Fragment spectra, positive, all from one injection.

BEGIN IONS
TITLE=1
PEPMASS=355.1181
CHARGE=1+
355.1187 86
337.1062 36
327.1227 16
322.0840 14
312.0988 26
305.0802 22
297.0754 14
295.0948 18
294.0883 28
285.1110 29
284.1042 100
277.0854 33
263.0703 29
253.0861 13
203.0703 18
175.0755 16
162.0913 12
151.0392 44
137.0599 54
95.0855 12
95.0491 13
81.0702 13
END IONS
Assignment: Composition C20H19O6+; not identified further. Confidence 1.00. Eluted at 2.3 min.
Peak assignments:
  81.0702 C6H9+
  95.0491 C6H7O+
  95.0855 C7H11+
  137.0599 C8H9O2+
  151.0392 C8H7O3+
  175.0755 C11H11O2+
  203.0703 C12H11O3+
  253.0861 C16H13O3+
  263.0703 C17H11O3+
  277.0854 C18H13O3+
  284.1042 C17H16O4+•
  285.1110 C17H17O4+
  294.0883 C18H14O4+•
  297.0754 C17H13O5+
  305.0802 C19H13O4+
  312.0988 C18H16O5+•
  322.0840 C19H14O5+•
  327.1227 C19H19O5+
  337.1062 C20H17O5+
  355.1187 C20H19O6+ (precursor)

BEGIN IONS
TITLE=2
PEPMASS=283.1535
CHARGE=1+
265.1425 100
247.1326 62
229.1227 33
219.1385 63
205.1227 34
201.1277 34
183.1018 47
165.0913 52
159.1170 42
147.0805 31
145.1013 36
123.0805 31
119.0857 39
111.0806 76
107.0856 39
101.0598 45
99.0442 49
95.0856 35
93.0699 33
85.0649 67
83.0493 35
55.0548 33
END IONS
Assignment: Likely formula C15H22O5 ([M+H]+, ion C15H23O5+). Confidence 0.85. Eluted at 2.4 min.
Peak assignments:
  55.0548 C4H7+
  83.0493 C5H7O+
  85.0649 C5H9O+
  93.0699 C7H9+
  95.0856 C7H11+
  99.0442 C5H7O2+
  101.0598 C5H9O2+
  107.0856 C8H11+
  111.0806 C7H11O+
  119.0857 C9H11+
  123.0805 C8H11O+
  147.0805 C10H11O+
  165.0913 C10H13O2+
  183.1018 C10H15O3+
  201.1277 C14H17O+
  205.1227 C13H17O2+
  219.1385 C14H19O2+
  229.1227 C15H17O2+
  247.1326 C15H19O3+
  265.1425 C15H21O4+
Ranked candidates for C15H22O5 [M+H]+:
  artemisinin, CC1CCC2C(C)C(=O)OC3OC4(C)CCC1C32OO4, p=0.30
  CC1CCC2C(C)C(=O)OC3OC4CC1C32OC4(C)O, p=0.12
  CCC1C(=O)OC2OC3(C)CCC4CCCC1C42OO3, p=0.10
  CC1CCC2CC(=O)OC3(C)OC4(C)CCC1C23OO4, p=0.06
  CC1CCC2C(C)C(=O)OC23C2OOC(C)(CCC13)O2, p=0.06
  none of these, p=0.36

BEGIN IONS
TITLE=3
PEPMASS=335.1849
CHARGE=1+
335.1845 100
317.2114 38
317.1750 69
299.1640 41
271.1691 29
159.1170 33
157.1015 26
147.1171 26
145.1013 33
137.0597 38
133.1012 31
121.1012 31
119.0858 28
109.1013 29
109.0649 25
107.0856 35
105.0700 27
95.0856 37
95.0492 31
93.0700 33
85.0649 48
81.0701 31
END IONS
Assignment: Composition C19H27O5+; not identified further. Confidence 0.98. Eluted at 2.3 min.
Peak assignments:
  81.0701 C6H9+
  85.0649 C5H9O+
  93.0700 C7H9+
  95.0492 C6H7O+
  95.0856 C7H11+
  105.0700 C8H9+
  107.0856 C8H11+
  109.0649 C7H9O+
  109.1013 C8H13+
  119.0858 C9H11+
  137.0597 C8H9O2+
  157.1015 C12H13+
  271.1691 C18H23O2+
  299.1640 C19H23O3+
  317.1750 C19H25O4+
  335.1845 C19H27O5+ (precursor)

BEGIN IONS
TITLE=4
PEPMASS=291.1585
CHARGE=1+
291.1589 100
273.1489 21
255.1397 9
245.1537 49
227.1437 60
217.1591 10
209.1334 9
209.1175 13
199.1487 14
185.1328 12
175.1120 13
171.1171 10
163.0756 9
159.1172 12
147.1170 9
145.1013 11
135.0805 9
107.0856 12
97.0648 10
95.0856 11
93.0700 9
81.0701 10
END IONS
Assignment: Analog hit: artemisinin | CC1CCC2C(C)C(=O)OC3OC4(C)CCC1C32OO4 | [M+H-H2O]+ | delta +26.0157 | +C2H2. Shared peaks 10, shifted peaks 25. That gives C17H23O4+. The scaffold is a hypothesis. Eluted at 2.3 min.
Peak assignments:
  81.0701 C6H9+
  93.0700 C7H9+
  95.0856 C7H11+
  97.0648 C6H9O+
  107.0856 C8H11+
  135.0805 C9H11O+
  171.1171 C13H15+
  175.1120 C12H15O+
  185.1328 C14H17+
  199.1487 C15H19+
  209.1334 C16H17+
  217.1591 C15H21O+
  227.1437 C16H19O+
  245.1537 C16H21O2+
  273.1489 C17H21O3+
  291.1589 C17H23O4+ (precursor)

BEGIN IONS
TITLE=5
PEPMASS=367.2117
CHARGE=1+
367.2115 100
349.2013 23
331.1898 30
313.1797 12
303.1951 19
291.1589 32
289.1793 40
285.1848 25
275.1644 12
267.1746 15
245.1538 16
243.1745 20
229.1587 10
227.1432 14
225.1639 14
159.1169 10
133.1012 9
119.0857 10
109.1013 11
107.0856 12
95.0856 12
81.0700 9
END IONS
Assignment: Composition C20H31O6+; not identified further. Confidence 1.00. Eluted at 2.4 min.
Peak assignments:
  81.0700 C6H9+
  95.0856 C7H11+
  107.0856 C8H11+
  109.1013 C8H13+
  119.0857 C9H11+
  225.1639 C17H21+
  229.1587 C16H21O+
  243.1745 C17H23O+
  245.1538 C16H21O2+
  267.1746 C19H23O+
  275.1644 C17H23O3+
  285.1848 C19H25O2+
  289.1793 C18H25O3+
  291.1589 C17H23O4+
  303.1951 C19H27O3+
  313.1797 C20H25O3+
  331.1898 C20H27O4+
  349.2013 C20H29O5+
  367.2115 C20H31O6+ (precursor)

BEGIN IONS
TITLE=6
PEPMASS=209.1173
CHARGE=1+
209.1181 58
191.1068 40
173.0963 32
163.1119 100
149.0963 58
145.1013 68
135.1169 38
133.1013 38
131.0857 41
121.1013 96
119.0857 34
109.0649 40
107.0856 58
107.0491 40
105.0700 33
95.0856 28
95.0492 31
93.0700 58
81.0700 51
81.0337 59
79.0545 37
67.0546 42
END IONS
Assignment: Composition C12H17O3+; not identified further. Confidence 1.00. Eluted at 2.4 min.
Peak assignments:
  67.0546 C5H7+
  79.0545 C6H7+
  81.0337 C5H5O+
  81.0700 C6H9+
  93.0700 C7H9+
  95.0492 C6H7O+
  95.0856 C7H11+
  105.0700 C8H9+
  107.0491 C7H7O+
  107.0856 C8H11+
  109.0649 C7H9O+
  119.0857 C9H11+
  149.0963 C10H13O+
  163.1119 C11H15O+
  173.0963 C12H13O+
  191.1068 C12H15O2+
  209.1181 C12H17O3+ (precursor)

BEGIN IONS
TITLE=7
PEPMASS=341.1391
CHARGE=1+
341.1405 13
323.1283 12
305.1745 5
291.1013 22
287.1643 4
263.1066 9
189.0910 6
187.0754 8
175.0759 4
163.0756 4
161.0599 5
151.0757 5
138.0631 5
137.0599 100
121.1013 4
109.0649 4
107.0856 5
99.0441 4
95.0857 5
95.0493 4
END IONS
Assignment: Composition C20H21O5+; not identified further. Confidence 1.00. Eluted at 2.3 min.
Peak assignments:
  95.0493 C6H7O+
  95.0857 C7H11+
  99.0441 C5H7O2+
  107.0856 C8H11+
  109.0649 C7H9O+
  137.0599 C8H9O2+
  151.0757 C9H11O2+
  161.0599 C10H9O2+
  163.0756 C10H11O2+
  175.0759 C11H11O2+
  187.0754 C12H11O2+
  189.0910 C12H13O2+
  263.1066 C18H15O2+
  291.1013 C19H15O3+
  323.1283 C20H19O4+
  341.1405 C20H21O5+ (precursor)
Ranked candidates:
  pinoresinol, COc1cc(C2OCC3C(c4ccc(O)c(OC)c4)OCC23)ccc1O as [M+H-H2O]+, p=0.23
  COc1cc(C2OCC3C(c4ccc5c(c4)CO5)OCC23)ccc1O as [M+H]+, p=0.03
  none of these, p=0.74

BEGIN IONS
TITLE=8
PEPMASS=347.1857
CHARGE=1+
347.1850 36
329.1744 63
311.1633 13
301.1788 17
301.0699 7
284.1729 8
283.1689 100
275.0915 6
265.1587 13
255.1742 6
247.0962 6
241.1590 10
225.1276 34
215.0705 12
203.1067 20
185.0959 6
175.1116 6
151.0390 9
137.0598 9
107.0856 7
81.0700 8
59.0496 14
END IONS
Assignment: Composition C20H27O5+; not identified further. Confidence 1.00. Eluted at 2.4 min.
Peak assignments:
  59.0496 C3H7O+
  81.0700 C6H9+
  107.0856 C8H11+
  137.0598 C8H9O2+
  151.0390 C8H7O3+
  175.1116 C12H15O+
  185.0959 C13H13O+
  203.1067 C13H15O2+
  215.0705 C13H11O3+
  225.1276 C16H17O+
  241.1590 C17H21O+
  247.0962 C14H15O4+
  255.1742 C18H23O+
  265.1587 C19H21O+
  275.0915 C15H15O5+
  283.1689 C19H23O2+
  301.1788 C19H25O3+
  311.1633 C20H23O3+
  329.1744 C20H25O4+
  347.1850 C20H27O5+ (precursor)

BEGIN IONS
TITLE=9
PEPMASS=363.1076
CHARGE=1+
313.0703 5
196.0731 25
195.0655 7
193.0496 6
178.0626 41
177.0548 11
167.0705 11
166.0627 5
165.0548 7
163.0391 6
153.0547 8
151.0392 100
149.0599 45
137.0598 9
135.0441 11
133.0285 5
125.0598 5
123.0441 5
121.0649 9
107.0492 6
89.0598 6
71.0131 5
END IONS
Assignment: Likely formula C18H18O8 ([M+H]+, ion C18H19O8+). Confidence 0.88. Eluted at 2.3 min.
Peak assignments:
  71.0131 C3H3O2+
  89.0598 C4H9O2+
  107.0492 C7H7O+
  121.0649 C8H9O+
  123.0441 C7H7O2+
  125.0598 C7H9O2+
  133.0285 C8H5O2+
  135.0441 C8H7O2+
  137.0598 C8H9O2+
  149.0599 C9H9O2+
  151.0392 C8H7O3+
  153.0547 C8H9O3+
  163.0391 C9H7O3+
  165.0548 C9H9O3+
  167.0705 C9H11O3+
  177.0548 C10H9O3+
  178.0626 C10H10O3+•
  193.0496 C10H9O4+
  195.0655 C10H11O4+
  196.0731 C10H12O4+•
  313.0703 C17H13O6+
Ranked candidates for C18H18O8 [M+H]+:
  COc1cc(C(=O)C(CO)Oc2ccc(C(=O)O)cc2OC)ccc1O (in silico), p=0.18
  none of these, p=0.82

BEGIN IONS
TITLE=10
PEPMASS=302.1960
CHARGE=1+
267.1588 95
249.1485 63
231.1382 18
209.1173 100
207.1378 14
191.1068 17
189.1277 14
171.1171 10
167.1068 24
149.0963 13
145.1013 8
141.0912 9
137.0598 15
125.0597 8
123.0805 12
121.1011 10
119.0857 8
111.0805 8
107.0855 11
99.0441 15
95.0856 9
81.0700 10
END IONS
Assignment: Composition C15H28NO5+; not identified further. Confidence 1.00. Eluted at 2.3 min.
Peak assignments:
  81.0700 C6H9+
  95.0856 C7H11+
  99.0441 C5H7O2+
  107.0855 C8H11+
  111.0805 C7H11O+
  119.0857 C9H11+
  123.0805 C8H11O+
  125.0597 C7H9O2+
  137.0598 C8H9O2+
  141.0912 C8H13O2+
  149.0963 C10H13O+
  167.1068 C10H15O2+
  171.1171 C13H15+
  189.1277 C13H17O+
  191.1068 C12H15O2+
  207.1378 C13H19O2+
  209.1173 C12H17O3+
  231.1382 C15H19O2+
  249.1485 C15H21O3+
  267.1588 C15H23O4+

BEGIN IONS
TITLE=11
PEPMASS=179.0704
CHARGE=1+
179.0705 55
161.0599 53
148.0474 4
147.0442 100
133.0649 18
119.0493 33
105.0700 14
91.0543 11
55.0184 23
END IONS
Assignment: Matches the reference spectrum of Coniferyl aldehyde. Formula C10H10O3, ion [M+H]+, structure COc1cc(C=CC=O)ccc1O. Eluted at 2.3 min.
Peak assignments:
  55.0184 C3H3O+
  91.0543 C7H7+ benzyl/tropylium
  105.0700 C8H9+
  119.0493 C8H7O+
  133.0649 C9H9O+
  147.0442 C9H7O2+ coumaroyl acylium
  161.0599 C10H9O2+
  179.0705 C10H11O3+ (precursor)

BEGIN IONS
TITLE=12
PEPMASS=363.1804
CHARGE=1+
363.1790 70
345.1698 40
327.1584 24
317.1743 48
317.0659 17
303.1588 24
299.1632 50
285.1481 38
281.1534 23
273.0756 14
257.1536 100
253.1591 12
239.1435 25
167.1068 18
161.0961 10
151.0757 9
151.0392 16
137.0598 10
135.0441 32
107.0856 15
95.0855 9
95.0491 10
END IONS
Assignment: Likely formula C20H26O6 ([M+H]+, ion C20H27O6+). Confidence 0.95. Eluted at 2.3 min.
Peak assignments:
  95.0491 C6H7O+
  95.0855 C7H11+
  107.0856 C8H11+
  135.0441 C8H7O2+
  137.0598 C8H9O2+
  151.0392 C8H7O3+
  151.0757 C9H11O2+
  161.0961 C11H13O+
  167.1068 C10H15O2+
  239.1435 C17H19O+
  253.1591 C18H21O+
  257.1536 C17H21O2+
  281.1534 C19H21O2+
  285.1481 C18H21O3+
  299.1632 C19H23O3+
  303.1588 C18H23O4+
  317.1743 C19H25O4+
  327.1584 C20H23O4+
  345.1698 C20H25O5+
  363.1790 C20H27O6+ (precursor)

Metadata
Source given for the study: environmental samples
Instrument: Q Exactive
Preparation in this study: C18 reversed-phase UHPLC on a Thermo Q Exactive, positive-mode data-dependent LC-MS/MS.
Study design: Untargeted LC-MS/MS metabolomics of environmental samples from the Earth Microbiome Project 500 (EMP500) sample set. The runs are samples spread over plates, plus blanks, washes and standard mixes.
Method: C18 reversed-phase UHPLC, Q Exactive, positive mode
Dataset: EMP 500 Metabolomics
MassIVE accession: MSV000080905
